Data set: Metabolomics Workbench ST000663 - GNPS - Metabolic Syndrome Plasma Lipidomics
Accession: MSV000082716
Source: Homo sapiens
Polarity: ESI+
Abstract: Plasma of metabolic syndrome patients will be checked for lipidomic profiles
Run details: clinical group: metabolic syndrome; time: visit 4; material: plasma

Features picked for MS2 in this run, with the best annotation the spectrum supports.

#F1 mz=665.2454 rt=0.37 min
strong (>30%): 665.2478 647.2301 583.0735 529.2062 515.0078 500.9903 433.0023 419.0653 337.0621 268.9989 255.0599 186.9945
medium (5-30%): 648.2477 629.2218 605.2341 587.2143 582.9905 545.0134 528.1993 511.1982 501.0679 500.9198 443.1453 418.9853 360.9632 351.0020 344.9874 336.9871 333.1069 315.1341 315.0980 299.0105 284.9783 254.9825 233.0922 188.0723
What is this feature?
No confident match or formula.

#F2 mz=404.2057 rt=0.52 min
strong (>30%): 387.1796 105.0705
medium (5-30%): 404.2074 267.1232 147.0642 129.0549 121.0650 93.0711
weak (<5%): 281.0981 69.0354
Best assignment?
C22H30NO6+; most likely C22H26O6 as [M+NH4]+. No structure assigned.
Peaks:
- 404.2074 C22H30NO6+ (precursor)
- 387.1796 C22H27O6+ (NH3 lost)
- 267.1232 C14H19O5+
- 147.0642 C6H11O4+
- 129.0549 C6H9O3+
- 121.0650 C8H9O+
- 105.0705 C8H9+
Candidates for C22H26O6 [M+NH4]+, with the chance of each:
- Cc1ccc(C2OC3COC(c4ccc(C)cc4)OC3C(C(O)CO)O2)cc1, p=47%
- Cc1cccc(C2OC3COC(c4cccc(C)c4)OC3C(C(O)CO)O2)c1, p=6%
- Cc1ccccc1C1OC2COC(c3ccccc3C)OC2C(C(O)CO)O1, p=5%
- Cc1ccc(C2OCC(C3OC(c4ccc(C)cc4)OC3C(O)CO)O2)cc1, p=4%
- other, p=38%

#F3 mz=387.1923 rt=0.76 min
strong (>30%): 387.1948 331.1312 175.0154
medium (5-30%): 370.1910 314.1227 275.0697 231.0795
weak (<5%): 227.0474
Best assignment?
Not annotated.

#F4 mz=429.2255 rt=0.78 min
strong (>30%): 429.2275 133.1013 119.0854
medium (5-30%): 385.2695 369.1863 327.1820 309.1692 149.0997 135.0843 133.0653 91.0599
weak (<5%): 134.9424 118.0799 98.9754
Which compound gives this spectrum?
Composition C25H33O6+; not identified further.
Peaks:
- 429.2275 C25H33O6+ (precursor)
- 327.1820 C17H27O6+
- 309.1692 C17H25O5+
- 133.1013 C10H13+
- 133.0653 C9H9O+
- 119.0854 C9H11+

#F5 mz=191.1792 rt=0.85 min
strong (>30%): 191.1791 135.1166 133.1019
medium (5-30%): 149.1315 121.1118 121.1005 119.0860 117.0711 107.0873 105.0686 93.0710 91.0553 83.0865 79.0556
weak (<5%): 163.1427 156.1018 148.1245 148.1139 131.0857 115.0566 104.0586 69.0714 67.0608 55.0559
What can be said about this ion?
Composition C14H23+; not identified further.
Peaks:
- 191.1791 C14H23+ (precursor)
- 149.1315 C11H17+ (C3H6 lost)
- 135.1166 C10H15+ (C4H8 lost)
- 133.1019 C10H13+ (C4H10 lost)
- 121.1005 C9H13+ (C5H10 lost)
- 119.0860 C9H11+ (C5H12 lost)
- 93.0710 C7H9+ (C7H14 lost)
- 91.0553 C7H7+
- 83.0865 C6H11+

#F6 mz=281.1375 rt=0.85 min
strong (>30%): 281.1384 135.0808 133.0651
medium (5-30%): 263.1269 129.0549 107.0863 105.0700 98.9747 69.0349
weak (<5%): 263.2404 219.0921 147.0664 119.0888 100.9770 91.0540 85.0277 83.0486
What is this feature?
Composition C15H21O5+; not identified further.
Peaks:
- 281.1384 C15H21O5+ (precursor)
- 263.1269 C15H19O4+ (H2O lost)
- 135.0808 C9H11O+
- 133.0651 C9H9O+
- 129.0549 C6H9O3+
- 107.0863 C8H11+
- 105.0700 C8H9+

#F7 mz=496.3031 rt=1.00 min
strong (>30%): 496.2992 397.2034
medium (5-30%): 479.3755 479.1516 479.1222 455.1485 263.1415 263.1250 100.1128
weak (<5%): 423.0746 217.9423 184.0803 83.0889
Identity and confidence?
No confident match or formula.

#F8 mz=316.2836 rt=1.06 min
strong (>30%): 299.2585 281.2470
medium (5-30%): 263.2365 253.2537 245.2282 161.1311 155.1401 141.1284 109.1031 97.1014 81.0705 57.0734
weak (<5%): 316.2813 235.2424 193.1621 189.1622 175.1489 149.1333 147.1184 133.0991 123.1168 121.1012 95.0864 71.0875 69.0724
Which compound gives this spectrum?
C18H38NO3+; most likely C18H34O3 as [M+NH4]+. No structure assigned.
Peaks:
- 316.2813 C18H38NO3+ (precursor)
- 299.2585 C18H35O3+ (NH3 lost)
- 281.2470 C18H33O2+ (H2O + NH3 lost)
- 263.2365 C18H31O+ (2 H2O + NH3 lost)
- 253.2537 C17H33O+ (CH5NO2 lost)
- 245.2282 C18H29+ (H9NO3 lost)
- 149.1333 C11H17+
- 141.1284 C9H17O+
- 97.1014 C7H13+
- 95.0864 C7H11+
- 81.0705 C6H9+
Candidates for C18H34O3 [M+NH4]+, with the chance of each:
- 10-Oxooctadecanoic acid, CCCCCCCCC(=O)CCCCCCCCC(=O)O, p=19%
- FA 18:1+1O, CCCCCCCCC1OC1CCCCCCCC(=O)O, p=13%
- 9-Oxooctadecanoic acid, CCCCCCCCCC(=O)CCCCCCCC(=O)O, p=10%
- 8-oxo-octadecanoic acid, CCCCCCCCCCC(=O)CCCCCCC(=O)O, p=3%
- 12-Oxooctadecanoic acid, CCCCCCC(=O)CCCCCCCCCCC(=O)O, p=3%
- other, p=52%

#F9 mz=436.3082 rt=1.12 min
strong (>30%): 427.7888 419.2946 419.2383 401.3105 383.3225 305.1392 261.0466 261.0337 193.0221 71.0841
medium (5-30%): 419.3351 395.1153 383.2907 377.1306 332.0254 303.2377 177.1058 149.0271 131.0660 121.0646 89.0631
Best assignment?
No annotation.

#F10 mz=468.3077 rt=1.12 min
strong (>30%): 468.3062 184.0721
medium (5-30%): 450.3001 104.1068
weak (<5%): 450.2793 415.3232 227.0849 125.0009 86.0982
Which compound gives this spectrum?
LPC 14:0, C22H46NO7P, [M+H]+; lysophosphatidylcholine by its class-specific fragments.
Peaks:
- 468.3062 C22H47NO7P+ (precursor)
- 450.3001 C22H45NO6P+ (H2O lost)
- 184.0721 C9H12O4+•
- 125.0009 C2H6O4P+
- 104.1068 C5H14NO+

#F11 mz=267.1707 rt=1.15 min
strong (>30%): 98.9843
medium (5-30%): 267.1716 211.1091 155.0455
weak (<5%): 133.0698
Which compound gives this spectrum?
C12H27O4P, seen as [M+H]+; assigned to Tributyl phosphate, CCCCOP(=O)(OCCCC)OCCCC. Likely class: Organic phosphoric acids and derivatives.
Peaks:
- 267.1716 C12H28O4P+ (precursor)
- 211.1091 C8H20O4P+ (*OP(=O)(OCCCC)OCCCC)
- 98.9843 H4O4P+
Candidates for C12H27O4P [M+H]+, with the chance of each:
- Tributyl phosphate, CCCCOP(=O)(OCCCC)OCCCC, p=92%
- other, p=8%

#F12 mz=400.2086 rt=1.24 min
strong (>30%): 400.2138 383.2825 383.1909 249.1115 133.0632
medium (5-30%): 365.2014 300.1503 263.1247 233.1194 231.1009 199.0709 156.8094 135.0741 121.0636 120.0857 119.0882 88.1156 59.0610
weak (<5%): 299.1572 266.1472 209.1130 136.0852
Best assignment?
Unassigned.

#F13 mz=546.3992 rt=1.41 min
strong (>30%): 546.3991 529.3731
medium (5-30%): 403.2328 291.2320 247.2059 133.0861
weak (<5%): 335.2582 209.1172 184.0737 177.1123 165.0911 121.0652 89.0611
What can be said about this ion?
C29H56NO8+; most likely C29H52O8 as [M+NH4]+. No structure assigned. Likely class: Benzene and substituted derivatives.
Peaks:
- 546.3991 C29H56NO8+ (precursor)
- 529.3731 C29H53O8+ (NH3 lost)
- 403.2328 C20H35O8+
- 291.2320 C19H31O2+
- 247.2059 C17H27O+
- 209.1172 C12H17O3+
- 165.0911 C10H13O2+
- 121.0652 C8H9O+
Candidates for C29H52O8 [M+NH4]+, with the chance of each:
- CCCCCCC(C)(C)c1ccc(OCCOCCOCCOCCOCCOCCOCCO)cc1, p=31%
- CCCCCCCCCc1ccc(OCCOCCOCCOCCOCCOCCOCCO)cc1, p=15%
- CCC(C)CCC(CC)c1ccc(OCCOCCOCCOCCOCCOCCOCCO)cc1, p=5%
- CC(C)CCCCCCc1ccc(OCCOCCOCCOCCOCCOCCOCCO)cc1, p=4%
- other, p=45%

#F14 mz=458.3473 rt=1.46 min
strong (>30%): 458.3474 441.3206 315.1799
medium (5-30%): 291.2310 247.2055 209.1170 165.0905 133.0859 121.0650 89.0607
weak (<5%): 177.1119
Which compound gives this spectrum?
C25H48NO6+; most likely C25H44O6 as [M+NH4]+. No structure assigned.
Peaks:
- 458.3474 C25H48NO6+ (precursor)
- 441.3206 C25H45O6+ (NH3 lost)
- 315.1799 C16H27O6+
- 247.2055 C17H27O+
- 209.1170 C12H17O3+
- 165.0905 C10H13O2+
- 121.0650 C8H9O+
Candidates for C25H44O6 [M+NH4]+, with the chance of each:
- CCCCCCC(C)(C)c1ccc(OCCOCCOCCOCCOCCO)cc1, p=50%
- CCCCCCCCCc1ccc(OCCOCCOCCOCCOCCO)cc1, p=6%
- CCC(C)CCC(CC)c1ccc(OCCOCCOCCOCCOCCO)cc1, p=4%
- CCCCCC(C)(CC)c1ccc(OCCOCCOCCOCCOCCO)cc1, p=4%
- other, p=36%

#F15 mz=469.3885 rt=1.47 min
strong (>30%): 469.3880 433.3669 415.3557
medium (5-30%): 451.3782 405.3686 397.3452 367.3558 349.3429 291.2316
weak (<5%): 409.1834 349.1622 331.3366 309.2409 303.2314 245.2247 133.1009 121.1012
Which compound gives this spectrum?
C28H53O5+; most likely C28H52O5 as [M+H]+. No structure assigned.
Peaks:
- 469.3880 C28H53O5+ (precursor)
- 451.3782 C28H51O4+ (H2O lost)
- 433.3669 C28H49O3+ (2 H2O lost)
- 415.3557 C28H47O2+ (3 H2O lost)
- 397.3452 C28H45O+ (H8O4 lost)
- 367.3558 C24H47O2+
- 309.2409 C19H33O3+

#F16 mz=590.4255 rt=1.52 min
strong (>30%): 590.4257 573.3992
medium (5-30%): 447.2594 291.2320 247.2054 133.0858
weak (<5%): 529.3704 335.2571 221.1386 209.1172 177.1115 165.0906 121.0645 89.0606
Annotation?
C31H60NO9+; most likely C31H56O9 as [M+NH4]+. No structure assigned.
Peaks:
- 590.4257 C31H60NO9+ (precursor)
- 573.3992 C31H57O9+ (NH3 lost)
- 447.2594 C22H39O9+
- 291.2320 C19H31O2+
- 247.2054 C17H27O+
- 165.0906 C10H13O2+
Candidates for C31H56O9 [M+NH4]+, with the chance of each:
- CCCCCCCCCc1ccc(OCCOCCOCCOCCOCCOCCOCCOCCO)cc1, p=43%
- CCCCCCC(C)(C)c1ccc(OCCOCCOCCOCCOCCOCCOCCOCCO)cc1, p=11%
- CCCCC(CCCC)c1ccc(OCCOCCOCCOCCOCCOCCOCCOCCO)cc1, p=4%
- CCC(C)CCC(CC)c1ccc(OCCOCCOCCOCCOCCOCCOCCOCCO)cc1, p=4%
- other, p=38%

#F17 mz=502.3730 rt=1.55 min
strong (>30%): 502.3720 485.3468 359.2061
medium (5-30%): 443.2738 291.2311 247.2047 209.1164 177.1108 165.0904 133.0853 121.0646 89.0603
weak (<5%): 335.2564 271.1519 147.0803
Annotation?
C27H52NO7+; most likely C27H48O7 as [M+NH4]+. No structure assigned.
Peaks:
- 502.3720 C27H52NO7+ (precursor)
- 485.3468 C27H49O7+ (NH3 lost)
- 359.2061 C18H31O7+
- 247.2047 C17H27O+
- 209.1164 C12H17O3+
- 165.0904 C10H13O2+
- 121.0646 C8H9O+
Candidates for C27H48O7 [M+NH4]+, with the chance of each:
- CCCCCCC(C)(C)c1ccc(OCCOCCOCCOCCOCCOCCO)cc1, p=13%
- CCCCCCCCCc1ccc(OCCOCCOCCOCCOCCOCCO)cc1, p=12%
- other, p=75%

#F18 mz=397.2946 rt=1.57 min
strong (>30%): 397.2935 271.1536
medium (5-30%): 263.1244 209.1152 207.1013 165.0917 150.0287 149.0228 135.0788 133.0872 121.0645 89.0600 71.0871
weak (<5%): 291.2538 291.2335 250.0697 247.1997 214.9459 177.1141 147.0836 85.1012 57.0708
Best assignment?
C23H41O5+; most likely C23H40O5 as [M+H]+. No structure assigned.
Peaks:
- 397.2935 C23H41O5+ (precursor)
- 291.2335 C19H31O2+
- 271.1536 C14H23O5+
- 207.1013 C12H15O3+
- 165.0917 C10H13O2+
- 149.0228 C8H5O3+
- 121.0645 C8H9O+
- 85.1012 C6H13+
Candidates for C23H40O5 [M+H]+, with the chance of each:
- CCCCCCC(C)(C)c1ccc(OCCOCCOCCOCCO)cc1, p=30%
- nonoxynol 4, CCCCCCCCCc1ccc(OCCOCCOCCOCCO)cc1, p=20%
- CC(C)CCCCCCc1ccc(OCCOCCOCCOCCO)cc1, p=3%
- other, p=47%
